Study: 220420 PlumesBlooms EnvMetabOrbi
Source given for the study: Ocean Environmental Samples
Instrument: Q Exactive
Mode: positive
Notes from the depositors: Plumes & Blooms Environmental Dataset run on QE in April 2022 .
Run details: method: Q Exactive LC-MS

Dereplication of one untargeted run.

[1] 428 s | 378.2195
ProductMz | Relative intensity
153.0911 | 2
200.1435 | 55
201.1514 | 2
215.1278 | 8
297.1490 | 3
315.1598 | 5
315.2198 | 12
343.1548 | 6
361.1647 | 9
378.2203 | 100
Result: No confident match or formula.

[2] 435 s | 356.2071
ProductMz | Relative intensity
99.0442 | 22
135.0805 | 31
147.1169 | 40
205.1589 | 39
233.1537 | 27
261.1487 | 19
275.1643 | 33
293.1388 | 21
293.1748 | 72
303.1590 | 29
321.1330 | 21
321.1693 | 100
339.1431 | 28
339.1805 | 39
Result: Likely formula C18H26O6 ([M+NH4]+, ion C18H30NO6+). Estimated probability 0.96.
Peaks: 99.0442: C5H7O2+ | 135.0805: C9H11O+ | 147.1169: C11H15+ | 205.1589: C14H21O+ (loss of C4H9NO5) | 233.1537: C15H21O2+ (loss of C3H9NO4) | 261.1487: C16H21O3+ (loss of C2H9NO3) | 275.1643: C17H23O3+ (loss of CH7NO3) | 293.1388: C16H21O5+ (loss of C2H9NO) | 293.1748: C17H25O4+ (loss of CH5NO2) | 303.1590: C18H23O4+ (loss of 2 H2O + NH3) | 321.1693: C18H25O5+ (loss of H2O + NH3) | 339.1805: C18H27O6+ (loss of NH3)

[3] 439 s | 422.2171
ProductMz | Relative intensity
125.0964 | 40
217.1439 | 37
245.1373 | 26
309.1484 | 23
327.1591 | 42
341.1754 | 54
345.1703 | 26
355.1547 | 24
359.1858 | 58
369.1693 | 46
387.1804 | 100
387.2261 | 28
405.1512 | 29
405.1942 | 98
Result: Composition C22H32NO7+; not identified further. Estimated probability 1.00.
Peaks: 125.0964: C8H13O+ | 217.1439: C11H21O4+ | 309.1484: C20H21O3+ (loss of C2H11NO4) | 327.1591: C20H23O4+ (loss of C2H9NO3) | 341.1754: C21H25O4+ (loss of CH7NO3) | 345.1703: C20H25O5+ (loss of C2H7NO2) | 355.1547: C21H23O5+ (loss of CH9NO2) | 359.1858: C21H27O5+ (loss of CH5NO2) | 369.1693: C22H25O5+ (loss of 2 H2O + NH3) | 387.1804: C22H27O6+ (loss of H2O + NH3)

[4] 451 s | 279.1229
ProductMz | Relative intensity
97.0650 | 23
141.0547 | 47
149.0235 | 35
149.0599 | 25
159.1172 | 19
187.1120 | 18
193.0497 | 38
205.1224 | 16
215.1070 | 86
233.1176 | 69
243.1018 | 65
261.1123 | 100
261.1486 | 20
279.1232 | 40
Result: Composition C15H19O5+; not identified further. Estimated probability 1.00.
Peaks: 97.0650: C6H9O+ (loss of C9H10O4) | 141.0547: C7H9O3+ (loss of C8H10O2) | 149.0235: C8H5O3+ (loss of C7H14O2) | 149.0599: C9H9O2+ (loss of C6H10O3) | 159.1172: C12H15+ (loss of C3H4O5) | 187.1120: C13H15O+ (loss of C2H4O4) | 193.0497: C10H9O4+ (loss of C5H10O) | 205.1224: C13H17O2+ (loss of C2H2O3) | 215.1070: C14H15O2+ (loss of CH2O2 + H2O) | 233.1176: C14H17O3+ (loss of CH2O2) | 243.1018: C15H15O3+ (loss of 2 H2O) | 261.1123: C15H17O4+ (loss of H2O) | 279.1232: C15H19O5+ precursor

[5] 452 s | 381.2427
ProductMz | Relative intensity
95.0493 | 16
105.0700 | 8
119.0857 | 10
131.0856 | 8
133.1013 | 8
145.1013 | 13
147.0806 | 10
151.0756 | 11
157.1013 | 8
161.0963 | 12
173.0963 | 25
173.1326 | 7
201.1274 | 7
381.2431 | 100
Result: Composition C25H33O3+; not identified further. Estimated probability 0.96.
Peaks: 95.0493: C6H7O+ | 105.0700: C8H9+ | 119.0857: C9H11+ | 131.0856: C10H11+ | 133.1013: C10H13+ | 145.1013: C11H13+ | 147.0806: C10H11O+ | 151.0756: C9H11O2+ | 157.1013: C12H13+ | 161.0963: C11H13O+ | 173.0963: C12H13O+ | 173.1326: C13H17+ | 201.1274: C14H17O+ (loss of C11H16O2) | 381.2431: C25H33O3+ precursor

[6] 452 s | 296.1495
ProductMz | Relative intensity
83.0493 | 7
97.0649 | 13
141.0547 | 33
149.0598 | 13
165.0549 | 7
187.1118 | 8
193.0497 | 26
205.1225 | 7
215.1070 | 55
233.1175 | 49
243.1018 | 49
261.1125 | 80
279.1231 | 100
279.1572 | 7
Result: Level 3: related to the [M+NH4]+ ion of Ambrosic acid, C=C(C(=O)O)C1CC2(C)C(=O)CCC23OC1CC3C, with +O -H2 (+13.9793 Da). Ion C15H22NO5+, neutral C15H18O5. The formula is firmer than the structure.
Peaks: 141.0547: C7H9O3+ (loss of C8H13NO2) | 187.1118: C13H15O+ (loss of C2H7NO4) | 205.1225: C13H17O2+ (loss of C2H5NO3) | 215.1070: C14H15O2+ (loss of CH7NO3) | 233.1175: C14H17O3+ (loss of CH5NO2) | 243.1018: C15H15O3+ (loss of 2 H2O + NH3) | 261.1125: C15H17O4+ (loss of H2O + NH3) | 279.1231: C15H19O5+ (loss of NH3)

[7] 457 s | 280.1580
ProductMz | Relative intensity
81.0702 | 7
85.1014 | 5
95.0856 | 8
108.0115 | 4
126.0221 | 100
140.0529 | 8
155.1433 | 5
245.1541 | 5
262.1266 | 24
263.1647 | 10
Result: [M+H]+ of C12H25NO4S. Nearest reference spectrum Tau-C10:0, CCCCCCCCCC(=O)NCCS(=O)(=O)O; the fit is partial, so an isomer is as likely.
Peaks: 81.0702: C6H9+ (loss of C6H17NO4S) | 85.1014: C6H13+ (loss of C6H13NO4S) | 95.0856: C7H11+ (loss of C5H15NO4S) | 108.0115: C2H6NO2S+ (loss of C10H20O2) | 126.0221: C2H8NO3S+ (loss of C10H18O) | 155.1433: C10H19O+ (loss of C2H7NO3S)

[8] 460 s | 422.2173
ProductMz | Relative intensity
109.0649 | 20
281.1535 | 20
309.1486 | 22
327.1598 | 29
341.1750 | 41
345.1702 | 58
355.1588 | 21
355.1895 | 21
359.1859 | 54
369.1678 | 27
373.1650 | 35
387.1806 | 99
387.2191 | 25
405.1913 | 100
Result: Likely formula C22H28O7 ([M+NH4]+, ion C22H32NO7+). Estimated probability 0.93.
Peaks: 109.0649: C7H9O+ | 281.1535: C19H21O2+ (loss of C3H11NO5) | 309.1486: C20H21O3+ (loss of C2H11NO4) | 327.1598: C20H23O4+ (loss of C2H9NO3) | 341.1750: C21H25O4+ (loss of CH7NO3) | 345.1702: C20H25O5+ (loss of C2H7NO2) | 359.1859: C21H27O5+ (loss of CH5NO2) | 373.1650: C21H25O6+ (loss of CH7NO) | 387.1806: C22H27O6+ (loss of H2O + NH3) | 405.1913: C22H29O7+ (loss of NH3)

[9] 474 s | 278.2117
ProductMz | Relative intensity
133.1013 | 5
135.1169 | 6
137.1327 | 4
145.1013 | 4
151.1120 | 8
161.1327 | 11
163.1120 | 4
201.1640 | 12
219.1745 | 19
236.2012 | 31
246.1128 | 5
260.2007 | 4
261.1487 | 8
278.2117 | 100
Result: Likely formula C17H27NO2 ([M+H]+, ion C17H28NO2+). Estimated probability 0.89.
Peaks: 133.1013: C10H13+ (loss of C7H15NO2) | 135.1169: C10H15+ (loss of C7H13NO2) | 137.1327: C10H17+ (loss of C7H11NO2) | 145.1013: C11H13+ (loss of C6H15NO2) | 151.1120: C10H15O+ (loss of C7H13NO) | 161.1327: C12H17+ (loss of C5H11NO2) | 163.1120: C11H15O+ (loss of C6H13NO) | 201.1640: C15H21+ (loss of C2H7NO2) | 219.1745: C15H23O+ (loss of C2H5NO) | 236.2012: C15H26NO+ (loss of C2H2O) | 260.2007: C17H26NO+ (loss of H2O) | 278.2117: C17H28NO2+ precursor

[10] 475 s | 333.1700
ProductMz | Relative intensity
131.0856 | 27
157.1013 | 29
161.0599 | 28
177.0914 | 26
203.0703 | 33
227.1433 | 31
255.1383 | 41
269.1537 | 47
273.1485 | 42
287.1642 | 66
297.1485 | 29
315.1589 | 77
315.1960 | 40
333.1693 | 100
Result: Composition C19H25O5+; not identified further. Estimated probability 1.00.
Peaks: 131.0856: C10H11+ | 157.1013: C12H13+ (loss of C7H12O5) | 161.0599: C10H9O2+ (loss of C9H16O3) | 177.0914: C11H13O2+ (loss of C8H12O3) | 203.0703: C12H11O3+ (loss of C7H14O2) | 227.1433: C16H19O+ (loss of C3H6O4) | 255.1383: C17H19O2+ (loss of C2H6O3) | 269.1537: C18H21O2+ (loss of CH2O2 + H2O) | 273.1485: C17H21O3+ (loss of C2H4O2) | 287.1642: C18H23O3+ (loss of CH2O2) | 297.1485: C19H21O3+ (loss of 2 H2O) | 315.1589: C19H23O4+ (loss of H2O) | 333.1693: C19H25O5+ precursor

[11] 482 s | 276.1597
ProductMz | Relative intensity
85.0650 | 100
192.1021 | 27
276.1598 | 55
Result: Composition C16H22NO3+; not identified further. Estimated probability 0.99.
Peaks: 85.0650: C5H9O+ (loss of C11H13NO2) | 192.1021: C11H14NO2+ (loss of C5H8O) | 276.1598: C16H22NO3+ precursor

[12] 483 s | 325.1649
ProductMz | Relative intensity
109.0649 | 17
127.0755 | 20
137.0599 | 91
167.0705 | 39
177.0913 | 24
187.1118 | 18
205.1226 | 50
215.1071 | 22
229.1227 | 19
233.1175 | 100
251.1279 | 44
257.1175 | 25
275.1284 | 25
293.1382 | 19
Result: Likely formula C17H24O6 ([M+H]+, ion C17H25O6+). Estimated probability 0.86.
Peaks: 109.0649: C7H9O+ | 127.0755: C7H11O2+ (loss of C10H14O4) | 137.0599: C8H9O2+ (loss of C9H16O4) | 167.0705: C9H11O3+ (loss of C8H14O3) | 177.0913: C11H13O2+ (loss of C6H12O4) | 187.1118: C13H15O+ (loss of C4H10O5) | 205.1226: C13H17O2+ (loss of C4H8O4) | 215.1071: C14H15O2+ (loss of C3H10O4) | 229.1227: C15H17O2+ (loss of C2H8O4) | 233.1175: C14H17O3+ (loss of C3H8O3) | 251.1279: C14H19O4+ (loss of C3H6O2) | 257.1175: C16H17O3+ (loss of CH8O3) | 275.1284: C16H19O4+ (loss of CH6O2) | 293.1382: C16H21O5+ (loss of CH4O)

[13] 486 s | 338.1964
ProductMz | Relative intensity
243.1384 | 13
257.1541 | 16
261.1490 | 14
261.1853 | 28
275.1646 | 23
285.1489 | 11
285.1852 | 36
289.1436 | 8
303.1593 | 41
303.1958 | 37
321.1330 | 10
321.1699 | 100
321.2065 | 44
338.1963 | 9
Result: Likely formula C18H24O5 ([M+NH4]+, ion C18H28NO5+). Estimated probability 0.93.
Peaks: 243.1384: C16H19O2+ (loss of C2H9NO3) | 257.1541: C17H21O2+ (loss of CH7NO3) | 261.1490: C16H21O3+ (loss of C2H7NO2) | 261.1853: C17H25O2+ (loss of CH3NO3) | 275.1646: C17H23O3+ (loss of CH5NO2) | 285.1489: C18H21O3+ (loss of 2 H2O + NH3) | 289.1436: C17H21O4+ (loss of CH7NO) | 303.1593: C18H23O4+ (loss of H2O + NH3) | 321.1699: C18H25O5+ (loss of NH3) | 338.1963: C18H28NO5+ precursor

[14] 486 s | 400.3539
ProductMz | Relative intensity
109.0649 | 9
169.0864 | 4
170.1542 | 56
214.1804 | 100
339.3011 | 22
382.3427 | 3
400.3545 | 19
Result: Likely formula C22H45N3O3 ([M+H]+, ion C22H46N3O3+). Likely class: Fatty Acyls. Estimated probability 0.94.
Possible structures for C22H45N3O3 [M+H]+ (probability): CCCCCCCC(=O)NCCN(CCO)CCNC(=O)CCCCCCC, p=21% | CCCCCCCC(=O)NCCNCCN(CCO)C(=O)CCCCCCC (in silico), p=3% | other, p=76%
Peaks: 109.0649: C7H9O+ | 169.0864: C9H13O3+ | 170.1542: C10H20NO+ | 214.1804: C12H24NO2+ (loss of C10H22N2O) | 339.3011: C20H39N2O2+ (loss of C2H7NO) | 400.3545: C22H46N3O3+ precursor

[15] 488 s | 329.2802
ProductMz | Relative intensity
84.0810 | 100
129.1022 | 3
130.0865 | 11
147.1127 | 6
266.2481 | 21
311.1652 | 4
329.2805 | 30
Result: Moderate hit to Lauroyl Lysine, CCCCCCCCCCCC(=O)NCCCCC(N)C(=O)O; C18H36N2O3 as [M+H]+. The formula is firmer than the structure. Chain, branch and double-bond positions are not determined.
Peaks: 84.0810: C5H10N+ | 129.1022: C6H13N2O+ | 130.0865: C6H12NO2+ (loss of C12H25NO) | 147.1127: C6H15N2O2+ (loss of C12H22O) | 266.2481: C17H32NO+ (loss of CH5NO2) | 329.2805: C18H37N2O3+ precursor

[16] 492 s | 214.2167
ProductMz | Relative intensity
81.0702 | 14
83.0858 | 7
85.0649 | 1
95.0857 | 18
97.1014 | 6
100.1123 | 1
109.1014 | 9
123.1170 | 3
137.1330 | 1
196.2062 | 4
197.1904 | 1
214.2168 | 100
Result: Likely formula C13H27NO ([M+H]+, ion C13H28NO+). Estimated probability 0.98.
Possible structures for C13H27NO [M+H]+ (probability): 2-aminotridec-4-en-1-ol, CCCCCCCCC=CCC(N)CO, p=23% | 13-aminotridecan-2-one, CC(=O)CCCCCCCCCCCN, p=13% | 11-(oxiran-2-yl)undecan-1-amine, NCCCCCCCCCCCC1CO1, p=8% | other, p=56%
Peaks: 81.0702: C6H9+ (loss of C7H19NO) | 83.0858: C6H11+ (loss of C7H17NO) | 85.0649: C5H9O+ (loss of C8H19N) | 95.0857: C7H11+ (loss of C6H17NO) | 97.1014: C7H13+ (loss of C6H15NO) | 100.1123: C6H14N+ (loss of C7H14O) | 109.1014: C8H13+ (loss of C5H15NO) | 137.1330: C10H17+ (loss of C3H11NO) | 196.2062: C13H26N+ (loss of H2O) | 197.1904: C13H25O+ (loss of NH3) | 214.2168: C13H28NO+ precursor

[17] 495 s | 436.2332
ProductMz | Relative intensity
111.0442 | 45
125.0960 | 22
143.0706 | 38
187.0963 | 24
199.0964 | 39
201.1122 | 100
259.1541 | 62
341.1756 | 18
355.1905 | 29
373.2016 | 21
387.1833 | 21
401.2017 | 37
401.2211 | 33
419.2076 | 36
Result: Composition C23H34NO7+; not identified further. Estimated probability 0.98.
Peaks: 111.0442: C6H7O2+ | 125.0960: C8H13O+ | 143.0706: C7H11O3+ | 187.0963: C9H15O4+ | 199.0964: C10H15O4+ | 201.1122: C10H17O4+ | 259.1541: C13H23O5+ (loss of C10H11NO2) | 341.1756: C21H25O4+ (loss of C2H9NO3) | 355.1905: C22H27O4+ (loss of CH7NO3) | 373.2016: C22H29O5+ (loss of CH5NO2) | 401.2211: C23H31NO5+• | 419.2076: C23H31O7+ (loss of NH3)

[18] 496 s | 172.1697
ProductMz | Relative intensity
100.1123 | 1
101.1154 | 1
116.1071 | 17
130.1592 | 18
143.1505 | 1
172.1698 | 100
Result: Likely formula C10H21NO ([M+H]+, ion C10H22NO+). Likely class: Carboxylic acids and derivatives. Estimated probability 0.92.
Possible structures for C10H21NO [M+H]+ (probability): N,N-Dibutylacetamide, CCCCN(CCCC)C(C)=O, p=29% | other, p=71%
Peaks: 116.1071: C6H14NO+ (loss of C4H8) | 130.1592: C8H20N+ (loss of C2H2O) | 172.1698: C10H22NO+ precursor

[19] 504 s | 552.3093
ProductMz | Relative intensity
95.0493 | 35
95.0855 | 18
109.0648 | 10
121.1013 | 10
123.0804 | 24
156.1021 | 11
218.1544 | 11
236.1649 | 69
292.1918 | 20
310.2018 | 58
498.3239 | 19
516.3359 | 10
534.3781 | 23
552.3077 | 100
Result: Formula C29H46NO7P ([M+H]+), rings plus double bonds: 8. No structure assigned.
Peaks: 95.0493: C6H7O+ | 95.0855: C7H11+ | 109.0648: C7H9O+ | 121.1013: C9H13+ | 123.0804: C8H11O+ | 156.1021: C8H14NO2+ | 218.1544: C14H20NO+ | 236.1649: C14H22NO2+ | 292.1918: C17H26NO3+ | 310.2018: C17H28NO4+ | 552.3077: C29H47NO7P+ precursor

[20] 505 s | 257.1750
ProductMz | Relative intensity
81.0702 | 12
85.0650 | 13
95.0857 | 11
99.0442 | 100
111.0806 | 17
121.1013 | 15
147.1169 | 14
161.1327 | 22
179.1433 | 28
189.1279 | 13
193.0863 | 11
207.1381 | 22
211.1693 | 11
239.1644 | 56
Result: Composition C14H25O4+; not identified further. Estimated probability 1.00.
Peaks: 81.0702: C6H9+ (loss of C8H16O4) | 85.0650: C5H9O+ (loss of C9H16O3) | 95.0857: C7H11+ (loss of C7H14O4) | 99.0442: C5H7O2+ (loss of C9H18O2) | 111.0806: C7H11O+ (loss of C7H14O3) | 121.1013: C9H13+ (loss of C5H12O4) | 147.1169: C11H15+ (loss of C3H10O4) | 161.1327: C12H17+ (loss of C2H8O4) | 179.1433: C12H19O+ (loss of C2H6O3) | 189.1279: C13H17O+ (loss of CH8O3) | 207.1381: C13H19O2+ (loss of CH6O2) | 211.1693: C13H23O2+ (loss of CH2O2) | 239.1644: C14H23O3+ (loss of H2O)

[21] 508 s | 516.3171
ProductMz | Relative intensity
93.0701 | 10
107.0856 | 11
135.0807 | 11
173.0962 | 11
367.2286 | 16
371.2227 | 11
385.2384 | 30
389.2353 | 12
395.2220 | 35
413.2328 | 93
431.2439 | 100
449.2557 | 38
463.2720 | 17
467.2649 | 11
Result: Likely formula C26H42O9 ([M+NH4]+, ion C26H46NO9+). Estimated probability 0.98.
Peaks: 93.0701: C7H9+ | 107.0856: C8H11+ | 135.0807: C9H11O+ | 173.0962: C12H13O+ | 371.2227: C23H31O4+ (loss of C3H15NO5) | 385.2384: C24H33O4+ (loss of C2H13NO5) | 413.2328: C25H33O5+ (loss of CH13NO4) | 431.2439: C25H35O6+ (loss of CH11NO3) | 467.2649: C25H39O8+ (loss of CH7NO)

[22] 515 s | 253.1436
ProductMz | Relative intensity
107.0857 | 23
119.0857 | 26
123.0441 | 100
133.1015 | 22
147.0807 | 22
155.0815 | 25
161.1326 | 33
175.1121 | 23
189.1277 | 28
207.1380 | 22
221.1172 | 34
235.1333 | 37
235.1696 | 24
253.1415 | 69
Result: No confident match or formula.

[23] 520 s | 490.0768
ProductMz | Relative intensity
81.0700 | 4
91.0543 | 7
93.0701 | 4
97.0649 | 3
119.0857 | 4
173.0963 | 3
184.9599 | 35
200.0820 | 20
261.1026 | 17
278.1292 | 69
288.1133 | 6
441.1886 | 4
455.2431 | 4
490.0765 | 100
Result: Likely formula C25H20BrN3O3 ([M+H]+, ion C25H21BrN3O3+). Estimated probability 0.96.
Possible structures for C25H20BrN3O3 [M+H]+ (probability): O=C(Cc1ccc(O)c(Br)c1)Nc1ncc(-c2ccc(O)cc2)nc1Cc1ccccc1 (in silico), p=10% | other, p=90%
Peaks: 81.0700: C6H9+ | 91.0543: C7H7+ | 93.0701: C7H9+ | 97.0649: C6H9O+ | 119.0857: C9H11+ | 173.0963: C12H13O+ | 184.9599: C7H6BrO+ | 200.0820: C11H10N3O+ | 261.1026: C17H13N2O+ | 278.1292: C17H16N3O+ | 288.1133: C18H14N3O+ | 490.0765: C25H21BrN3O3+ precursor

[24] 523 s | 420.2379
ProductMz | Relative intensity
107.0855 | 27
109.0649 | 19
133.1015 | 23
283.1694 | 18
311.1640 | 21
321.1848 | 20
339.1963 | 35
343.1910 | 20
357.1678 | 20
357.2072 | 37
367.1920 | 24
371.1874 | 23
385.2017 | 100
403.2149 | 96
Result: Likely formula C23H30O6 ([M+NH4]+, ion C23H34NO6+). Estimated probability 0.92.
Peaks: 107.0855: C8H11+ | 109.0649: C7H9O+ | 133.1015: C10H13+ | 283.1694: C19H23O2+ (loss of C4H11NO4) | 311.1640: C20H23O3+ (loss of C3H11NO3) | 321.1848: C22H25O2+ (loss of CH9NO4) | 339.1963: C22H27O3+ (loss of CH7NO3) | 343.1910: C21H27O4+ (loss of C2H7NO2) | 357.2072: C22H29O4+ (loss of CH5NO2) | 367.1920: C23H27O4+ (loss of 2 H2O + NH3) | 385.2017: C23H29O5+ (loss of H2O + NH3)

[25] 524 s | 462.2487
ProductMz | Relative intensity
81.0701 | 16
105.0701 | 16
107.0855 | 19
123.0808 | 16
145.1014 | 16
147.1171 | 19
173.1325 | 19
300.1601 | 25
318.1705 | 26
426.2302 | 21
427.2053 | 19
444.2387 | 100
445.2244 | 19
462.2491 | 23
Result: Composition C25H36NO7+; not identified further. Estimated probability 0.99.
Peaks: 81.0701: C6H9+ | 105.0701: C8H9+ | 107.0855: C8H11+ | 123.0808: C8H11O+ | 145.1014: C11H13+ | 147.1171: C11H15+ | 173.1325: C13H17+ | 300.1601: C18H22NO3+ (loss of C7H14O4) | 318.1705: C18H24NO4+ (loss of C7H12O3) | 444.2387: C25H34NO6+ (loss of H2O) | 462.2491: C25H36NO7+ precursor

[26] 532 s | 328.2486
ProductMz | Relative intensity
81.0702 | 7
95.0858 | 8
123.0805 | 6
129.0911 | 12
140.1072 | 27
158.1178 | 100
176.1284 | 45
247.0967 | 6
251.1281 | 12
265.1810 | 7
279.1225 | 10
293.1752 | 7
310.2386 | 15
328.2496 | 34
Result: Composition C18H34NO4+; not identified further. Estimated probability 1.00.
Peaks: 81.0702: C6H9+ | 95.0858: C7H11+ | 123.0805: C8H11O+ | 129.0911: C7H13O2+ (loss of C11H21NO2) | 140.1072: C8H14NO+ (loss of C10H20O3) | 158.1178: C8H16NO2+ (loss of C10H18O2) | 176.1284: C8H18NO3+ (loss of C10H16O) | 265.1810: C16H25O3+ (loss of C2H9NO) | 310.2386: C18H32NO3+ (loss of H2O) | 328.2496: C18H34NO4+ precursor

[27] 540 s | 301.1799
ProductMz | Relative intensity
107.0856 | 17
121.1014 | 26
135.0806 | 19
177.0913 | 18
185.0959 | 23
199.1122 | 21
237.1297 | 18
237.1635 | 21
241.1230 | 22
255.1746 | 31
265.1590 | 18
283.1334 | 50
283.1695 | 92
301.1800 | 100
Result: Composition C19H25O3+; not identified further. Estimated probability 0.99.
Peaks: 107.0856: C8H11+ (loss of C11H14O3) | 121.1014: C9H13+ (loss of C10H12O3) | 135.0806: C9H11O+ (loss of C10H14O2) | 177.0913: C11H13O2+ (loss of C8H12O) | 185.0959: C13H13O+ (loss of C6H12O2) | 199.1122: C14H15O+ (loss of C5H10O2) | 237.1635: C18H21+ (loss of CH2O2 + H2O) | 241.1230: C16H17O2+ (loss of C3H8O) | 255.1746: C18H23O+ (loss of CH2O2) | 265.1590: C19H21O+ (loss of 2 H2O) | 283.1695: C19H23O2+ (loss of H2O) | 301.1800: C19H25O3+ precursor

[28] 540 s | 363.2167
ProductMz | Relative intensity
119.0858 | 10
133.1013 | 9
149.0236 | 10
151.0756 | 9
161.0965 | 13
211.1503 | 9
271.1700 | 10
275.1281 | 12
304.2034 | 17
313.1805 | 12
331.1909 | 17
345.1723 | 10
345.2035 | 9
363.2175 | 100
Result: Likely formula C21H30O5 ([M+H]+, ion C21H31O5+). Estimated probability 0.83.
Possible structures for C21H30O5 [M+H]+ (probability): COC1CC2C3(C)CCC(OC3=O)C2(C)C23CCC(C(C)C)(C=C12)OO3, p=8% | ludongnin G, COC1OCC2(C)CCCC3(COC(=O)C45CC(CCC43)C(C)C5=O)C12, p=6% | other, p=86%
Peaks: 119.0858: C9H11+ | 133.1013: C10H13+ | 149.0236: C8H5O3+ | 151.0756: C9H11O2+ | 161.0965: C11H13O+ | 271.1700: C18H23O2+ (loss of C3H8O3) | 275.1281: C16H19O4+ (loss of C5H12O) | 304.2034: C19H28O3+• | 313.1805: C20H25O3+ (loss of CH6O2) | 331.1909: C20H27O4+ (loss of CH4O) | 363.2175: C21H31O5+ precursor

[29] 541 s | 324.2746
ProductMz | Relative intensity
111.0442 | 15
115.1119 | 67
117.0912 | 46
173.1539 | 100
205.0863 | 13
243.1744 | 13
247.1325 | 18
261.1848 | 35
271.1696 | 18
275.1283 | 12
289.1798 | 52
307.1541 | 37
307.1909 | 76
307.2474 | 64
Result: Likely formula C16H34O5 ([M+NH4]+, ion C16H38NO5+). Estimated probability 0.97.
Possible structures for C16H34O5 [M+NH4]+ (probability): CCCCOCC(C)OCC(C)OCC(C)OCC(C)O, p=9% | 3-[3-[3-(3-butoxypropoxy)propoxy]propoxy]propan-1-ol, CCCCOCCCOCCCOCCCOCCCO, p=8% | other, p=83%
Peaks: 111.0442: C6H7O2+ | 115.1119: C7H15O+ | 117.0912: C6H13O2+ | 173.1539: C10H21O2+ (loss of C6H17NO3) | 307.2474: C16H35O5+ (loss of NH3)

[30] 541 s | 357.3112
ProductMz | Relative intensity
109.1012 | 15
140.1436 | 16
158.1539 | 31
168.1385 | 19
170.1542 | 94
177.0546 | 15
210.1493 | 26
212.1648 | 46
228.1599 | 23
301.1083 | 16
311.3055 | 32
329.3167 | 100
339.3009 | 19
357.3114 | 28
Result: Likely formula C20H40N2O3 ([M+H]+, ion C20H41N2O3+). Estimated probability 0.95.
Peaks: 109.1012: C8H13+ | 140.1436: C9H18N+ | 158.1539: C9H20NO+ (loss of C11H21NO2) | 168.1385: C10H18NO+ (loss of C10H23NO2) | 170.1542: C10H20NO+ (loss of C10H21NO2) | 212.1648: C12H22NO2+ (loss of C8H19NO) | 228.1599: C12H22NO3+ (loss of C8H19N) | 311.3055: C19H39N2O+ (loss of CH2O2) | 329.3167: C19H41N2O2+ (loss of CO) | 339.3009: C20H39N2O2+ (loss of H2O) | 357.3114: C20H41N2O3+ precursor

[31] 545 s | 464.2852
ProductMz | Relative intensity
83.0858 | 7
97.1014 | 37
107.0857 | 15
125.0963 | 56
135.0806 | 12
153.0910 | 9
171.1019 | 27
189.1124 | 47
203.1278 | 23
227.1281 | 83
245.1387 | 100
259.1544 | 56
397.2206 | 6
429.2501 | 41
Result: Likely formula C22H38O9 ([M+NH4]+, ion C22H42NO9+). Estimated probability 1.00.
Possible structures for C22H38O9 [M+NH4]+ (probability): COC(=O)CCCCCCCC(=O)OCC(O)COC(=O)CCCCCCCC(=O)O (in silico), p=5% | COC(=O)CCCCCCCC(=O)OC(CO)COC(=O)CCCCCCCC(=O)O (in silico), p=4% | COC(=O)CCCCCCCC(=O)OCC(CO)OC(=O)CCCCCCCC(=O)O (in silico), p=4% | other, p=87%
Peaks: 83.0858: C6H11+ | 97.1014: C7H13+ | 107.0857: C8H11+ | 125.0963: C8H13O+ | 135.0806: C9H11O+ | 153.0910: C9H13O2+ | 171.1019: C9H15O3+ | 189.1124: C9H17O4+ | 203.1278: C10H19O4+ | 227.1281: C12H19O4+ | 245.1387: C12H21O5+ | 259.1544: C13H23O5+ | 429.2501: C22H37O8+ (loss of H2O + NH3)

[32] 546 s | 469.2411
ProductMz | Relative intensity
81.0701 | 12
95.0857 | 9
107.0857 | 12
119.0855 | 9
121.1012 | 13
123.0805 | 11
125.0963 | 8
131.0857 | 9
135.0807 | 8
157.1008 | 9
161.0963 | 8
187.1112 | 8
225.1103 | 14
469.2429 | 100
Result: Likely formula C22H38O9 ([M+Na]+, ion C22H38NaO9+). Another ion of the same compound would help confirm this. Estimated probability 0.93.
Peaks: 81.0701: C6H9+ | 95.0857: C7H11+ | 107.0857: C8H11+ | 119.0855: C9H11+ | 121.1012: C9H13+ | 123.0805: C8H11O+ | 125.0963: C8H13O+ | 131.0857: C10H11+ | 135.0807: C9H11O+ | 157.1008: C12H13+ | 161.0963: C11H13O+ | 187.1112: C13H15O+ | 225.1103: C10H18NaO4+ | 469.2429: C22H38NaO9+ precursor

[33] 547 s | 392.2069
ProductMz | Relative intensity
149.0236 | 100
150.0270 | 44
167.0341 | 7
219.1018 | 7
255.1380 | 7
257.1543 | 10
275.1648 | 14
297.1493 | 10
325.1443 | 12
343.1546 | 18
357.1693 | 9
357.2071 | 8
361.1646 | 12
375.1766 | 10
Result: Likely formula C21H26O6 ([M+NH4]+, ion C21H30NO6+). Estimated probability 0.95.
Peaks: 149.0236: C8H5O3+ | 167.0341: C8H7O4+ | 219.1018: C13H15O3+ (loss of C8H15NO3) | 255.1380: C17H19O2+ (loss of C4H11NO4) | 257.1543: C17H21O2+ (loss of C4H9NO4) | 275.1648: C17H23O3+ (loss of C4H7NO3) | 297.1493: C19H21O3+ (loss of C2H9NO3) | 325.1443: C20H21O4+ (loss of CH9NO2) | 343.1546: C20H23O5+ (loss of CH7NO) | 357.1693: C21H25O5+ (loss of H2O + NH3) | 361.1646: C20H25O6+ (loss of CH5N)
